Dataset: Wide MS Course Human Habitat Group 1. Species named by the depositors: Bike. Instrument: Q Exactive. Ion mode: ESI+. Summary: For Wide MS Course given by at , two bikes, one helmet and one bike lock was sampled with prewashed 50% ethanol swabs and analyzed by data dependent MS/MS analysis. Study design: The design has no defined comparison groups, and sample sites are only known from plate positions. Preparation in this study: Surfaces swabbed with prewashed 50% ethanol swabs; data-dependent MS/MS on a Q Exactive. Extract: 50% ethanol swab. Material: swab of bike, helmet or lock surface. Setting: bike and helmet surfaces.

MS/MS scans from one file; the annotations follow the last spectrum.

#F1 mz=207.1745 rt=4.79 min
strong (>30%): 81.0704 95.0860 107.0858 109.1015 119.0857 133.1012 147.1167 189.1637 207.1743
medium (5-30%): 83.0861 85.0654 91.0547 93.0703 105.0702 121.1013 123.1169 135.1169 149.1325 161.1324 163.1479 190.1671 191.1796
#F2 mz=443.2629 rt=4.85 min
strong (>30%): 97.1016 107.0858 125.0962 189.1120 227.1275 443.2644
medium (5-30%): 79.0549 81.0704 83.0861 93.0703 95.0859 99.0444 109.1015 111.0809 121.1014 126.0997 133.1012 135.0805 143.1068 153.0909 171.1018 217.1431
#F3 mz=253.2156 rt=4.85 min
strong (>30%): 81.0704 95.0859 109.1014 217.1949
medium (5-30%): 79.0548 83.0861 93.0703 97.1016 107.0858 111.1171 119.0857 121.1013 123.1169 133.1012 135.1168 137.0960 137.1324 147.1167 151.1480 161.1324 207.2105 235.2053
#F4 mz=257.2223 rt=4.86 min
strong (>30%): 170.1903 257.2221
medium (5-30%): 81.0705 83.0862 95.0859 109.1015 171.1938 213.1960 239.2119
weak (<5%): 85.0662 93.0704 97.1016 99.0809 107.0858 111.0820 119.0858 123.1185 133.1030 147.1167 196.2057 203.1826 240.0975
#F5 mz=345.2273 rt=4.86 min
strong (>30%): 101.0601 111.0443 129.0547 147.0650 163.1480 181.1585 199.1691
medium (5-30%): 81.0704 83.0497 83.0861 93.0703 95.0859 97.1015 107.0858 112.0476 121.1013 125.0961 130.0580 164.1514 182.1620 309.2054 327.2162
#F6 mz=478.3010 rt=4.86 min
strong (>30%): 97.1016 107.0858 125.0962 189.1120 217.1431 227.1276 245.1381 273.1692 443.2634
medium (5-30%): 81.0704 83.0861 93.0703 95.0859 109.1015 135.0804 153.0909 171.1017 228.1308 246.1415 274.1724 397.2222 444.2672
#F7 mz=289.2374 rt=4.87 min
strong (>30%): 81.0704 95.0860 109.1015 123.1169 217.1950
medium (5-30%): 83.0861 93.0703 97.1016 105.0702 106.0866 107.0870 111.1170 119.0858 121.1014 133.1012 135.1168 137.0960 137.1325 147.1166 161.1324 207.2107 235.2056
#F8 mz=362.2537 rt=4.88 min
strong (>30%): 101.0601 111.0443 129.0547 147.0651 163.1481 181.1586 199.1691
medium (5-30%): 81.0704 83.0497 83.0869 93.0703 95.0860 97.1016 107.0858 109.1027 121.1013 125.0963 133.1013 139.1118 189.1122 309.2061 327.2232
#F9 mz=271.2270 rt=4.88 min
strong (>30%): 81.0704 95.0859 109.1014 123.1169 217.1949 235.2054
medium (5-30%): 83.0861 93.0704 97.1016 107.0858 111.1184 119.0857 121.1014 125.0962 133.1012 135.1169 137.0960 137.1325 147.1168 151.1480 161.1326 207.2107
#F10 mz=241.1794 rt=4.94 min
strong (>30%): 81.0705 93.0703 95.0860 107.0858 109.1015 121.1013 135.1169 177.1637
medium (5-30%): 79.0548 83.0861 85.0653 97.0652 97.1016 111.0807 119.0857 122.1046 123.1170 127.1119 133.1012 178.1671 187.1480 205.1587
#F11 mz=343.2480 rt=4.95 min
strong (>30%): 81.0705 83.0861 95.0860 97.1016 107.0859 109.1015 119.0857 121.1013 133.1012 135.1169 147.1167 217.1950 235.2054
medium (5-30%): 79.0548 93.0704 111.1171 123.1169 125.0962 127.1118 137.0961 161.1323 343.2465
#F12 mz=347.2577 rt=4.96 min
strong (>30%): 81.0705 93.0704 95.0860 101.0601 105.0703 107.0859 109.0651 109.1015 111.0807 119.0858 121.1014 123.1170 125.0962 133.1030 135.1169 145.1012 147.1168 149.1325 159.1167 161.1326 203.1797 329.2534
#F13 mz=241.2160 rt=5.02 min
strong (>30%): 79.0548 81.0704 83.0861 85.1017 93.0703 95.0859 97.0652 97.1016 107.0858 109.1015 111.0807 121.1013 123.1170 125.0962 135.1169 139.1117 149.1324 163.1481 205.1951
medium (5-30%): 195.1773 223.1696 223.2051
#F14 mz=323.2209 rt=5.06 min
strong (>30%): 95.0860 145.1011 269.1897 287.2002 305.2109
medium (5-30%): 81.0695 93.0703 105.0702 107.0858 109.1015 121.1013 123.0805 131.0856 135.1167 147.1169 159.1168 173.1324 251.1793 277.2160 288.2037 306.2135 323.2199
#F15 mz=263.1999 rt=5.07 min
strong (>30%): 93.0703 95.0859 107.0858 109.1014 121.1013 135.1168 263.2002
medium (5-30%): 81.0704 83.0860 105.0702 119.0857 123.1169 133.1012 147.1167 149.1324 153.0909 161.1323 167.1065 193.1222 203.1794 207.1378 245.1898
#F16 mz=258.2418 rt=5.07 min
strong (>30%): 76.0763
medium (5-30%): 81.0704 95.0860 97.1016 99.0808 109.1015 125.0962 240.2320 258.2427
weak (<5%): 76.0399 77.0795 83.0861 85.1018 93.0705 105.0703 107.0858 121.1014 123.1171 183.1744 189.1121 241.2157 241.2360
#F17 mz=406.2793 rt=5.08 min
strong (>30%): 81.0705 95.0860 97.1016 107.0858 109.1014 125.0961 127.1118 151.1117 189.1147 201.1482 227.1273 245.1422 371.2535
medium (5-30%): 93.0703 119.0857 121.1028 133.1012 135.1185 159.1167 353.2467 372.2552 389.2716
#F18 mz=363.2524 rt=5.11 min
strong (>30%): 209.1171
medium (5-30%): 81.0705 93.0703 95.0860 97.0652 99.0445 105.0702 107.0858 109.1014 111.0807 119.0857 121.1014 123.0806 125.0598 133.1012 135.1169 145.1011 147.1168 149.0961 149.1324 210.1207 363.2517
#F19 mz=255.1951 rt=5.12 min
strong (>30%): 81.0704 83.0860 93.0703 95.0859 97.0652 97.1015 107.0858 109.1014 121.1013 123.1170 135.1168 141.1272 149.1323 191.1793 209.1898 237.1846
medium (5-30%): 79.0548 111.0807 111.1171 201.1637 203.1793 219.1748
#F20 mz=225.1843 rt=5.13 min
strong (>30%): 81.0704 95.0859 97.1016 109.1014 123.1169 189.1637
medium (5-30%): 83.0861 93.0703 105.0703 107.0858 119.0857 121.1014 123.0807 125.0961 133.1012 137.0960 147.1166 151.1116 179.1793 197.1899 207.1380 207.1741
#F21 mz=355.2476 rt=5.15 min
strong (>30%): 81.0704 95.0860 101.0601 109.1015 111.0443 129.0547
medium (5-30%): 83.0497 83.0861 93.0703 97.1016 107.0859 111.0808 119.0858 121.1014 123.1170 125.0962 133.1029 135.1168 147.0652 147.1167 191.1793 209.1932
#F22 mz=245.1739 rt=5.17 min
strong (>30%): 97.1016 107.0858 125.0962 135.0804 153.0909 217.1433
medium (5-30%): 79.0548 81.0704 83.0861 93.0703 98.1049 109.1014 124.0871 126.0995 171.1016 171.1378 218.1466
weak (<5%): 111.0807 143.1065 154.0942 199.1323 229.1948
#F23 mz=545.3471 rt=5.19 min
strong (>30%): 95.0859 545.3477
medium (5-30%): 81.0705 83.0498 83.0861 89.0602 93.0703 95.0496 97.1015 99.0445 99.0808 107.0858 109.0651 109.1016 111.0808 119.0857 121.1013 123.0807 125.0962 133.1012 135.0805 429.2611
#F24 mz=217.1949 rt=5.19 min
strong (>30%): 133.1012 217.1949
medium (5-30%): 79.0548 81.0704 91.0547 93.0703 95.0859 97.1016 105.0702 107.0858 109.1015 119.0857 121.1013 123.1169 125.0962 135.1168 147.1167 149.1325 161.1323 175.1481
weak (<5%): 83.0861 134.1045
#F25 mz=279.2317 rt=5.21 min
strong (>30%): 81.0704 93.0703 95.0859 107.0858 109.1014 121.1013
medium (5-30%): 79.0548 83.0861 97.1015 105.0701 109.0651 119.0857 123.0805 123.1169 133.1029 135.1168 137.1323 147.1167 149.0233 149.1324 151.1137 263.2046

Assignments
F1 (207.1745): Ion formula C14H23O+; adduct and structure open. (p = 1.00).
Fragment ions: m/z 207.1743 precursor; m/z 189.1637 C14H21+; m/z 163.1479 C12H19+; m/z 161.1324 C12H17+; m/z 149.1325 C11H17+; m/z 147.1167 C11H15+; m/z 135.1169 C10H15+; m/z 133.1012 C10H13+; m/z 123.1169 C9H15+; m/z 119.0857 C9H11+; m/z 109.1015 C8H13+; m/z 107.0858 C8H11+; m/z 105.0702 C8H9+; m/z 95.0860 C7H11+; m/z 93.0703 C7H9+; m/z 91.0547 C7H7+; m/z 85.0654 C5H9O+; m/z 83.0861 C6H11+; m/z 81.0704 C6H9+
F2 (443.2629): Ion formula C23H39O8+; adduct and structure open. (p = 0.94).
Fragment ions: m/z 443.2644 precursor; m/z 227.1275 C12H19O4+; m/z 217.1431 C11H21O4+; m/z 189.1120 C9H17O4+; m/z 171.1018 C9H15O3+; m/z 153.0909 C9H13O2+; m/z 143.1068 C8H15O2+; m/z 135.0805 C9H11O+; m/z 133.1012 C10H13+; m/z 111.0809 C7H11O+; m/z 109.1015 C8H13+; m/z 107.0858 C8H11+; m/z 99.0444 C5H7O2+; m/z 97.1016 C7H13+; m/z 95.0859 C7H11+; m/z 93.0703 C7H9+; m/z 83.0861 C6H11+; m/z 81.0704 C6H9+; m/z 79.0549 C6H7+
F3 (253.2156): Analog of FA 20:2; mass difference -56.0626, -C4H8. Likely C16H28O2, observed as [M+H]+. Probably C4H8 fewer (shorter chain); the site is not known. Treat the relationship as a lead only.
Fragment ions: m/z 235.2053 C16H27O+; m/z 217.1949 C16H25+; m/z 151.1480 C11H19+; m/z 137.1324 C10H17+; m/z 137.0960 C9H13O+; m/z 135.1168 C10H15+; m/z 133.1012 C10H13+; m/z 123.1169 C9H15+; m/z 119.0857 C9H11+; m/z 111.1171 C8H15+; m/z 109.1014 C8H13+; m/z 107.0858 C8H11+; m/z 97.1016 C7H13+; m/z 95.0859 C7H11+; m/z 93.0703 C7H9+; m/z 83.0861 C6H11+; m/z 81.0704 C6H9+; m/z 79.0548 C6H7+
F4 (257.2223): Ion formula probably C14H29N2O2+. (p = 0.78).
Fragment ions: m/z 257.2221 precursor; m/z 239.2119 C14H27N2O+; m/z 213.1960 C12H25N2O+; m/z 196.2057 C13H26N+; m/z 170.1903 C11H24N+; m/z 147.1167 C11H15+; m/z 119.0858 C9H11+; m/z 109.1015 C8H13+; m/z 107.0858 C8H11+; m/z 99.0809 C6H11O+; m/z 97.1016 C7H13+; m/z 95.0859 C7H11+; m/z 93.0704 C7H9+; m/z 83.0862 C6H11+; m/z 81.0705 C6H9+
F5 (345.2273): Likely formula C18H32O6 ([M+H]+, ion C18H33O6+).
Structure candidates for C18H32O6 [M+H]+, most likely first: O=C(O)CCCCCCCCCCCOC(=O)CCCCC(=O)O (in silico): 12%; none of these: 88%
Fragment ions: m/z 327.2162 C18H31O5+; m/z 309.2054 C18H29O4+; m/z 199.1691 C12H23O2+; m/z 181.1585 C12H21O+; m/z 163.1480 C12H19+; m/z 147.0650 C6H11O4+; m/z 129.0547 C6H9O3+; m/z 111.0443 C6H7O2+; m/z 107.0858 C8H11+; m/z 101.0601 C5H9O2+; m/z 97.1015 C7H13+; m/z 95.0859 C7H11+; m/z 93.0703 C7H9+; m/z 83.0861 C6H11+; m/z 83.0497 C5H7O+; m/z 81.0704 C6H9+
F6 (478.3010): Likely formula C23H40O9 ([M+NH4]+, ion C23H44NO9+). Class: Glycerolipids. (p = 0.97).
Structure candidates for C23H40O9 [M+NH4]+, most likely first: CCOC(=O)CCCCCCCC(=O)OCC(O)COC(=O)CCCCCCCC(=O)O (in silico): 8%; CCOC(=O)CCCCCCCC(=O)OCC(CO)OC(=O)CCCCCCCC(=O)O (in silico): 6%; CCOC(=O)CCCCCCCC(=O)OC(CO)COC(=O)CCCCCCCC(=O)O (in silico): 3%; none of these: 83%
Fragment ions: m/z 443.2634 C23H39O8+; m/z 397.2222 C21H33O7+; m/z 273.1692 C14H25O5+; m/z 245.1381 C12H21O5+; m/z 227.1276 C12H19O4+; m/z 217.1431 C11H21O4+; m/z 189.1120 C9H17O4+; m/z 171.1017 C9H15O3+; m/z 153.0909 C9H13O2+; m/z 135.0804 C9H11O+; m/z 109.1015 C8H13+; m/z 107.0858 C8H11+; m/z 97.1016 C7H13+; m/z 95.0859 C7H11+; m/z 93.0703 C7H9+; m/z 83.0861 C6H11+; m/z 81.0704 C6H9+
F7 (289.2374): Likely formula C16H32O4 ([M+H]+, ion C16H33O4+). (p = 0.96).
Fragment ions: m/z 235.2056 C16H27O+; m/z 217.1950 C16H25+; m/z 207.2107 C15H27+; m/z 147.1166 C11H15+; m/z 137.1325 C10H17+; m/z 137.0960 C9H13O+; m/z 135.1168 C10H15+; m/z 133.1012 C10H13+; m/z 123.1169 C9H15+; m/z 119.0858 C9H11+; m/z 111.1170 C8H15+; m/z 109.1015 C8H13+; m/z 105.0702 C8H9+; m/z 97.1016 C7H13+; m/z 95.0860 C7H11+; m/z 93.0703 C7H9+; m/z 83.0861 C6H11+; m/z 81.0704 C6H9+
F8 (362.2537): Likely formula C18H32O6 ([M+NH4]+, ion C18H36NO6+). Class: Fatty Acyls.
Structure candidates for C18H32O6 [M+NH4]+, most likely first: O=C(O)CCCCCCCCCCCOC(=O)CCCCC(=O)O (in silico): 12%; none of these: 88%
Fragment ions: m/z 309.2061 C18H29O4+; m/z 199.1691 C12H23O2+; m/z 189.1122 C9H17O4+; m/z 181.1586 C12H21O+; m/z 163.1481 C12H19+; m/z 147.0651 C6H11O4+; m/z 139.1118 C9H15O+; m/z 133.1013 C10H13+; m/z 129.0547 C6H9O3+; m/z 111.0443 C6H7O2+; m/z 107.0858 C8H11+; m/z 101.0601 C5H9O2+; m/z 97.1016 C7H13+; m/z 95.0860 C7H11+; m/z 93.0703 C7H9+; m/z 83.0497 C5H7O+; m/z 81.0704 C6H9+
F9 (271.2270): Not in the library, but it fragments like 8-hydroxy-8-(3-octyloxiran-2-yl)octanoic acid (CCCCCCCCC1OC1C(O)CCCCCCC(=O)O) offset by -44.0262 = -C2H4O. That gives C16H30O3 ([M+H]+). Treat the relationship as a lead only.
Fragment ions: m/z 235.2054 C16H27O+; m/z 217.1949 C16H25+; m/z 207.2107 C15H27+; m/z 147.1168 C11H15+; m/z 137.1325 C10H17+; m/z 137.0960 C9H13O+; m/z 135.1169 C10H15+; m/z 123.1169 C9H15+; m/z 119.0857 C9H11+; m/z 109.1014 C8H13+; m/z 107.0858 C8H11+; m/z 97.1016 C7H13+; m/z 95.0859 C7H11+; m/z 93.0704 C7H9+; m/z 83.0861 C6H11+; m/z 81.0704 C6H9+
F10 (241.1794): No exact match. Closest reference: Brassylic acid, O=C(O)CCCCCCCCCCCC(=O)O ([M+H-H2O]+ 227.1642), shifted by +14.0157 (+CH2). That gives C14H25O3+. Probably one more CH2 (methylated form or homolog); the site is not known. The formula is firmer than the structure.
Fragment ions: m/z 205.1587 C14H21O+; m/z 187.1480 C14H19+; m/z 177.1637 C13H21+; m/z 135.1169 C10H15+; m/z 123.1170 C9H15+; m/z 119.0857 C9H11+; m/z 111.0807 C7H11O+; m/z 109.1015 C8H13+; m/z 107.0858 C8H11+; m/z 97.1016 C7H13+; m/z 97.0652 C6H9O+; m/z 95.0860 C7H11+; m/z 93.0703 C7H9+; m/z 85.0653 C5H9O+; m/z 83.0861 C6H11+; m/z 81.0705 C6H9+; m/z 79.0548 C6H7+
F11 (343.2480): Level 3: related to the [M+H]+ ion of Nephrosteranic acid, CCCCCCCCCCCC1OC(=O)C(C)C1C(=O)O, with +C2H4O (+44.0262 Da). That gives C19H34O5 ([M+H]+). The scaffold is a hypothesis.
Fragment ions: m/z 343.2465 precursor; m/z 235.2054 C16H27O+; m/z 217.1950 C16H25+; m/z 161.1323 C12H17+; m/z 147.1167 C11H15+; m/z 137.0961 C9H13O+; m/z 135.1169 C10H15+; m/z 133.1012 C10H13+; m/z 127.1118 C8H15O+; m/z 123.1169 C9H15+; m/z 119.0857 C9H11+; m/z 109.1015 C8H13+; m/z 107.0859 C8H11+; m/z 97.1016 C7H13+; m/z 95.0860 C7H11+; m/z 93.0704 C7H9+; m/z 83.0861 C6H11+; m/z 81.0705 C6H9+; m/z 79.0548 C6H7+
F12 (347.2577): Ion formula C22H35O3+; adduct and structure open. (p = 0.99).
Fragment ions: m/z 203.1797 C15H23+; m/z 161.1326 C12H17+; m/z 159.1167 C12H15+; m/z 149.1325 C11H17+; m/z 147.1168 C11H15+; m/z 145.1012 C11H13+; m/z 135.1169 C10H15+; m/z 123.1170 C9H15+; m/z 119.0858 C9H11+; m/z 111.0807 C7H11O+; m/z 109.1015 C8H13+; m/z 109.0651 C7H9O+; m/z 107.0859 C8H11+; m/z 105.0703 C8H9+; m/z 101.0601 C5H9O2+; m/z 95.0860 C7H11+; m/z 93.0704 C7H9+; m/z 81.0705 C6H9+
F13 (241.2160): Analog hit: Lactobacillic acid | CCCCCCC1CC1CCCCCCCCCC(=O)O | [M+H]+ | delta -56.0626 | -C4H8. Ion C15H29O2+, neutral C15H28O2. Treat the relationship as a lead only.
Fragment ions: m/z 223.2051 C15H27O+; m/z 205.1951 C15H25+; m/z 163.1481 C12H19+; m/z 139.1117 C9H15O+; m/z 123.1170 C9H15+; m/z 111.0807 C7H11O+; m/z 109.1015 C8H13+; m/z 107.0858 C8H11+; m/z 97.1016 C7H13+; m/z 97.0652 C6H9O+; m/z 95.0859 C7H11+; m/z 93.0703 C7H9+; m/z 85.1017 C6H13+; m/z 83.0861 C6H11+; m/z 81.0704 C6H9+; m/z 79.0548 C6H7+
F14 (323.2209): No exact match. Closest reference: FA 18:2;O3 ([M+H-2H2O]+ 293.2111), shifted by +30.0106 (+CH2O). That gives C19H31O4+. The formula is firmer than the structure.
Fragment ions: m/z 323.2199 precursor; m/z 305.2109 C19H29O3+; m/z 287.2002 C19H27O2+; m/z 277.2160 C18H29O2+; m/z 269.1897 C19H25O+; m/z 173.1324 C13H17+; m/z 159.1168 C12H15+; m/z 147.1169 C11H15+; m/z 145.1011 C11H13+; m/z 135.1167 C10H15+; m/z 131.0856 C10H11+; m/z 109.1015 C8H13+; m/z 107.0858 C8H11+; m/z 105.0702 C8H9+; m/z 95.0860 C7H11+; m/z 93.0703 C7H9+; m/z 81.0695 C6H9+
F15 (263.1999): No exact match. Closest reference: FA 18:3;O ([M+H-H2O]+ 277.2162), shifted by -14.0157 (-CH2). That gives C17H27O2+. The link is tentative.
Fragment ions: m/z 263.2002 precursor; m/z 245.1898 C17H25O+; m/z 207.1378 C13H19O2+; m/z 203.1794 C15H23+; m/z 193.1222 C12H17O2+; m/z 167.1065 C10H15O2+; m/z 161.1323 C12H17+; m/z 153.0909 C9H13O2+; m/z 149.1324 C11H17+; m/z 147.1167 C11H15+; m/z 135.1168 C10H15+; m/z 133.1012 C10H13+; m/z 123.1169 C9H15+; m/z 119.0857 C9H11+; m/z 109.1014 C8H13+; m/z 107.0858 C8H11+; m/z 105.0702 C8H9+; m/z 95.0859 C7H11+; m/z 93.0703 C7H9+; m/z 83.0860 C6H11+; m/z 81.0704 C6H9+
F16 (258.2418): [M+H]+ of C15H31NO2. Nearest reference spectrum Lauric isopropanolamide, CCCCCCCCCCCC(=O)NCC(C)O; the fit is partial, so an isomer is as likely. Branching and double-bond position are not determined by this spectrum.
Fragment ions: m/z 258.2427 precursor; m/z 241.2157 C15H29O2+; m/z 240.2320 C15H30NO+; m/z 183.1744 C12H23O+; m/z 123.1171 C9H15+; m/z 109.1015 C8H13+; m/z 97.1016 C7H13+; m/z 95.0860 C7H11+; m/z 85.1018 C6H13+; m/z 83.0861 C6H11+; m/z 81.0704 C6H9+; m/z 76.0763 C3H10NO+
F17 (406.2793): Ion formula C20H40NO7+; adduct and structure open. Class: Glycerolipids.
Fragment ions: m/z 201.1482 C11H21O3+; m/z 189.1147 C12H15NO+•; m/z 159.1167 C12H15+; m/z 151.1117 C10H15O+; m/z 133.1012 C10H13+; m/z 127.1118 C8H15O+; m/z 119.0857 C9H11+; m/z 109.1014 C8H13+; m/z 107.0858 C8H11+; m/z 97.1016 C7H13+; m/z 95.0860 C7H11+; m/z 93.0703 C7H9+; m/z 81.0705 C6H9+
F18 (363.2524): Ion formula C22H35O4+; adduct and structure open. (p = 0.99).
Fragment ions: m/z 363.2517 precursor; m/z 209.1171 C12H17O3+; m/z 149.1324 C11H17+; m/z 149.0961 C10H13O+; m/z 147.1168 C11H15+; m/z 145.1011 C11H13+; m/z 135.1169 C10H15+; m/z 133.1012 C10H13+; m/z 125.0598 C7H9O2+; m/z 119.0857 C9H11+; m/z 111.0807 C7H11O+; m/z 109.1014 C8H13+; m/z 107.0858 C8H11+; m/z 105.0702 C8H9+; m/z 99.0445 C5H7O2+; m/z 97.0652 C6H9O+; m/z 95.0860 C7H11+; m/z 93.0703 C7H9+; m/z 81.0705 C6H9+
F19 (255.1951): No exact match. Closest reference: Brassylic acid, O=C(O)CCCCCCCCCCCC(=O)O ([M+H-H2O]+ 227.1642), shifted by +28.0313 (+C2H4). That gives C15H27O3+. Likely change: C2H4 more (chain two carbons longer, or two methyls). Treat the relationship as a lead only.
Fragment ions: m/z 237.1846 C15H25O2+; m/z 219.1748 C15H23O+; m/z 209.1898 C14H25O+; m/z 201.1637 C15H21+; m/z 191.1793 C14H23+; m/z 149.1323 C11H17+; m/z 135.1168 C10H15+; m/z 123.1170 C9H15+; m/z 111.1171 C8H15+; m/z 111.0807 C7H11O+; m/z 109.1014 C8H13+; m/z 107.0858 C8H11+; m/z 97.1015 C7H13+; m/z 97.0652 C6H9O+; m/z 95.0859 C7H11+; m/z 93.0703 C7H9+; m/z 83.0860 C6H11+; m/z 81.0704 C6H9+; m/z 79.0548 C6H7+
F20 (225.1843): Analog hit: FA 20:2 | [M+H]+ | delta -84.0939 | -C6H12. So [M+H]+ of C14H24O2. Reads as C6H12 fewer (shorter chain). The scaffold is a hypothesis.
Fragment ions: m/z 207.1741 C14H23O+; m/z 189.1637 C14H21+; m/z 151.1116 C10H15O+; m/z 147.1166 C11H15+; m/z 137.0960 C9H13O+; m/z 123.1169 C9H15+; m/z 119.0857 C9H11+; m/z 109.1014 C8H13+; m/z 107.0858 C8H11+; m/z 105.0703 C8H9+; m/z 97.1016 C7H13+; m/z 95.0859 C7H11+; m/z 93.0703 C7H9+; m/z 83.0861 C6H11+; m/z 81.0704 C6H9+
F21 (355.2476): Ion formula C20H35O5+; adduct and structure open.
Fragment ions: m/z 191.1793 C14H23+; m/z 147.1167 C11H15+; m/z 147.0652 C6H11O4+; m/z 135.1168 C10H15+; m/z 129.0547 C6H9O3+; m/z 123.1170 C9H15+; m/z 119.0858 C9H11+; m/z 111.0808 C7H11O+; m/z 111.0443 C6H7O2+; m/z 109.1015 C8H13+; m/z 107.0859 C8H11+; m/z 101.0601 C5H9O2+; m/z 97.1016 C7H13+; m/z 95.0860 C7H11+; m/z 93.0703 C7H9+; m/z 83.0861 C6H11+; m/z 83.0497 C5H7O+; m/z 81.0704 C6H9+
F22 (245.1739): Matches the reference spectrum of Diethyl azelate. Formula C13H24O4, ion [M+H]+, structure C(=O)(CCCCCCCC(=O)OCC)OCC.
Fragment ions: m/z 217.1433 C11H21O4+; m/z 199.1323 C11H19O3+; m/z 171.1378 C10H19O2+ from *CCCCCCCC(=O)OCC; m/z 171.1016 C9H15O3+; m/z 143.1065 C8H15O2+ from *CCCCCC(=O)OCC; m/z 111.0807 C7H11O+; m/z 109.1014 C8H13+; m/z 107.0858 C8H11+; m/z 97.1016 C7H13+; m/z 93.0703 C7H9+; m/z 83.0861 C6H11+; m/z 81.0704 C6H9+
F23 (545.3471): Ion formula probably C32H49O7+. (p = 0.81).
Fragment ions: m/z 545.3477 precursor; m/z 135.0805 C9H11O+; m/z 133.1012 C10H13+; m/z 119.0857 C9H11+; m/z 111.0808 C7H11O+; m/z 109.1016 C8H13+; m/z 109.0651 C7H9O+; m/z 107.0858 C8H11+; m/z 99.0808 C6H11O+; m/z 99.0445 C5H7O2+; m/z 97.1015 C7H13+; m/z 95.0859 C7H11+; m/z 95.0496 C6H7O+; m/z 93.0703 C7H9+; m/z 83.0861 C6H11+; m/z 83.0498 C5H7O+; m/z 81.0705 C6H9+
F24 (217.1949): Ion formula C16H25+; adduct and structure open.
Fragment ions: m/z 217.1949 precursor; m/z 175.1481 C13H19+; m/z 161.1323 C12H17+; m/z 149.1325 C11H17+; m/z 147.1167 C11H15+; m/z 135.1168 C10H15+; m/z 133.1012 C10H13+; m/z 123.1169 C9H15+; m/z 119.0857 C9H11+; m/z 109.1015 C8H13+; m/z 107.0858 C8H11+; m/z 105.0702 C8H9+; m/z 97.1016 C7H13+; m/z 95.0859 C7H11+; m/z 93.0703 C7H9+; m/z 91.0547 C7H7+; m/z 83.0861 C6H11+; m/z 81.0704 C6H9+; m/z 79.0548 C6H7+
F25 (279.2317): Ion formula C18H31O2+; adduct and structure open. Class: Fatty Acyls.
Fragment ions: m/z 149.1324 C11H17+; m/z 147.1167 C11H15+; m/z 137.1323 C10H17+; m/z 135.1168 C10H15+; m/z 123.1169 C9H15+; m/z 119.0857 C9H11+; m/z 109.1014 C8H13+; m/z 109.0651 C7H9O+; m/z 107.0858 C8H11+; m/z 105.0701 C8H9+; m/z 97.1015 C7H13+; m/z 95.0859 C7H11+; m/z 93.0703 C7H9+; m/z 83.0861 C6H11+; m/z 81.0704 C6H9+; m/z 79.0548 C6H7+
